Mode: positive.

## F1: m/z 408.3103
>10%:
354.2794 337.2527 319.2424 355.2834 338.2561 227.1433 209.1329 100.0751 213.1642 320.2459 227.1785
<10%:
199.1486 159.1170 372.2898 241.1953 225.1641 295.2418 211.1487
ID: Ion C24H42NO4+, likely [M+H]+ of C24H41NO4; structure open. Class: Steroids and steroid derivatives. Retention 7.3 min.
Peaks: 100.0751: C5H10NO+; 159.1170: C12H15+; 199.1486: C15H19+; 209.1329: C16H17+; 211.1487: C16H19+; 213.1642: C16H21+; 295.2418: C22H31+; 319.2424: C24H31+; 337.2527: C24H33O+; 354.2794: C24H36NO+; 372.2898: C24H38NO2+
Possible structures for C24H41NO4 [M+H]+ (probability): CC(CCC(N)=O)C1CCC2C3C(O)CC4CC(O)CCC4(C)C3CC(O)C12C: 0.45; CC(CCC(=O)O)C1CCC2C3C(O)CC4CC(N)CCC4(C)C3CC(O)C12C: 0.05; none of these: 0.50

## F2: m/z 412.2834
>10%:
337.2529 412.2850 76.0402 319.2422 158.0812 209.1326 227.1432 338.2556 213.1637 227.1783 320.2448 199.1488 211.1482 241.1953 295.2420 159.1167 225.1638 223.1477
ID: The ion is C26H38NO3+. May be an in-source fragment. Retention 7.3 min.
Peaks: 76.0402: C2H6NO2+; 158.0812: C7H12NO3+; 159.1167: C12H15+; 199.1488: C15H19+; 209.1326: C16H17+; 211.1482: C16H19+; 213.1637: C16H21+; 223.1477: C17H19+; 225.1638: C17H21+; 227.1432: C16H19O+; 241.1953: C18H25+; 295.2420: C22H31+; 319.2422: C24H31+; 337.2529: C24H33O+; 412.2850: C26H38NO3+ (precursor)

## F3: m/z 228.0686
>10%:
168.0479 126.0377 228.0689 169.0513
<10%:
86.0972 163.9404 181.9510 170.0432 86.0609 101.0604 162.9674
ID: Ion C10H14NO3S+, likely [M+H]+ of C10H13NO3S; structure open. Retention 7.5 min.
Peaks: 126.0377: C6H8NS+; 168.0479: C8H10NOS+; 228.0689: C10H14NO3S+ (precursor)

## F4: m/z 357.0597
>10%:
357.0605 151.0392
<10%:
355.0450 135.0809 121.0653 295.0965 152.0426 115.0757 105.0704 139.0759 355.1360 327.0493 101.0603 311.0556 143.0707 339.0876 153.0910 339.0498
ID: Ion formula probably C18H13O8+. Retention 7.4 min.
Peaks: 151.0392: C8H7O3+; 311.0556: C17H11O6+; 327.0493: C17H11O7+; 357.0605: C18H13O8+ (precursor)

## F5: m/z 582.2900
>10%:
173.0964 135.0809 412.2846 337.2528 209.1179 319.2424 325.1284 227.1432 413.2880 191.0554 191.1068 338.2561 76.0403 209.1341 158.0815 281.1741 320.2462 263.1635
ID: The ion is C29H44NO11+. Retention 7.4 min.
Peaks: 135.0809: C9H11O+; 158.0815: C7H12NO3+; 173.0964: C12H13O+; 191.0554: C7H11O6+; 191.1068: C12H15O2+; 209.1179: C12H17O3+; 209.1341: C16H17+; 227.1432: C16H19O+; 281.1741: C16H25O4+; 319.2424: C24H31+; 325.1284: C16H21O7+; 337.2528: C24H33O+; 412.2846: C26H38NO3+

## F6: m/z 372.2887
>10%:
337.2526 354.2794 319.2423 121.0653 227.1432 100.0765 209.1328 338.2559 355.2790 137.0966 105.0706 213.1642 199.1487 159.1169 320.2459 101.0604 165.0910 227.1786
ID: Level 3: related to the [M+H-2H2O]+ ion of glycocholic acid, CC(CCC(=O)NCC(=O)O)C1CCC2C3C(O)CC4CC(O)CCC4(C)C3CC(O)C12C, with -C2H2O2 (-58.0055 Da). Ion formula C24H38NO2+. The scaffold is a hypothesis. Retention 7.4 min.
Peaks: 100.0765: C5H10NO+; 105.0706: C8H9+; 159.1169: C12H15+; 199.1487: C15H19+; 213.1642: C16H21+; 227.1432: C16H19O+; 319.2423: C24H31+; 337.2526: C24H33O+; 354.2794: C24H36NO+

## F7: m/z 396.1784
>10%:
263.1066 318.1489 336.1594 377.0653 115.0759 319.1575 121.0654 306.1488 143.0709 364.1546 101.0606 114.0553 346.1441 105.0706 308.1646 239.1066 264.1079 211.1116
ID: The ion is C23H26NO5+. Retention 7.3 min.
Peaks: 101.0606: C5H9O2+; 105.0706: C8H9+; 114.0553: C5H8NO2+; 115.0759: C6H11O2+; 121.0654: C8H9O+; 143.0709: C7H11O3+; 211.1116: C15H15O+; 239.1066: C16H15O2+; 263.1066: C18H15O2+; 306.1488: C20H20NO2+; 308.1646: C20H22NO2+; 318.1489: C21H20NO2+; 319.1575: C21H21NO2+•; 336.1594: C21H22NO3+; 346.1441: C22H20NO3+; 364.1546: C22H22NO4+

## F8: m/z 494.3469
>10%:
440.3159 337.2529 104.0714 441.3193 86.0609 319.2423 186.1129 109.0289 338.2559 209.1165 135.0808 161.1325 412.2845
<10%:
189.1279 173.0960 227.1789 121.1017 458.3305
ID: Ion C28H48NO6+, likely [M+H]+ of C28H47NO6; structure open. Class: Steroids and steroid derivatives. Retention 7.4 min.
Peaks: 86.0609: C4H8NO+; 104.0714: C4H10NO2+; 109.0289: C6H5O2+; 121.1017: C9H13+; 135.0808: C9H11O+; 161.1325: C12H17+; 173.0960: C12H13O+; 186.1129: C9H16NO3+; 189.1279: C13H17O+; 412.2845: C26H38NO3+; 440.3159: C28H42NO3+

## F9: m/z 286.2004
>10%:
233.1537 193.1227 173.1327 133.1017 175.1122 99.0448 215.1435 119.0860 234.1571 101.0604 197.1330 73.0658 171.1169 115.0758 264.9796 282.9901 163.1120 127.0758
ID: Ion C15H28NO4+, likely [M+NH4]+ of C15H24O4; structure open. Retention 7.3 min.
Peaks: 73.0658: C4H9O+; 99.0448: C5H7O2+; 101.0604: C5H9O2+; 115.0758: C6H11O2+; 119.0860: C9H11+; 127.0758: C7H11O2+; 133.1017: C10H13+; 171.1169: C13H15+; 173.1327: C13H17+; 175.1122: C12H15O+; 193.1227: C12H17O2+; 197.1330: C15H17+; 215.1435: C15H19O+; 233.1537: C15H21O2+

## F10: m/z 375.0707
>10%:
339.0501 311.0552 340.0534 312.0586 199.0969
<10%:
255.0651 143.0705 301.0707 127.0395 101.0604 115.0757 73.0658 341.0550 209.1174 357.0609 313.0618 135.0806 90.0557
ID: Ion C18H15O9+, likely [M+H]+ of C18H14O9; structure open. Retention 7.5 min.
Peaks: 127.0395: C6H7O3+; 255.0651: C15H11O4+; 301.0707: C16H13O6+; 311.0552: C17H11O6+; 339.0501: C18H11O7+

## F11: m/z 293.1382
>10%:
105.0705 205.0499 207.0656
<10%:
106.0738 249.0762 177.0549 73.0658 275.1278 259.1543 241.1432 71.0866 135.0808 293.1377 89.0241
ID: Ion C16H21O5+, likely [M+H]+ of C16H20O5; structure open. Retention 7.5 min.
Peaks: 73.0658: C4H9O+; 105.0705: C8H9+; 177.0549: C10H9O3+; 205.0499: C11H9O4+; 207.0656: C11H11O4+; 249.0762: C13H13O5+; 275.1278: C16H19O4+; 293.1377: C16H21O5+ (precursor)

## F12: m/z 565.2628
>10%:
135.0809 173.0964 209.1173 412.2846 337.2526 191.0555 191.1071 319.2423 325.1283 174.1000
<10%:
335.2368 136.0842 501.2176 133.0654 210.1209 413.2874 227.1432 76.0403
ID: Ion C29H41O11+, likely [M+H]+ of C29H40O11; structure open. Class: Benzene and substituted derivatives. Retention 7.4 min.
Peaks: 133.0654: C9H9O+; 135.0809: C9H11O+; 173.0964: C12H13O+; 191.0555: C7H11O6+; 191.1071: C12H15O2+; 209.1173: C12H17O3+; 227.1432: C16H19O+; 319.2423: C24H31+; 325.1283: C16H21O7+; 335.2368: C24H31O+; 337.2526: C24H33O+

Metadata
Sample origin: Fusarium fujikuroi
Acquired on: Q Exactive
Material: culture extract
Medium: low-nitrogen ICI medium (6 mM NH4NO3)
Treatment: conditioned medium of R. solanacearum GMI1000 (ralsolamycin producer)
Project: Fusarium
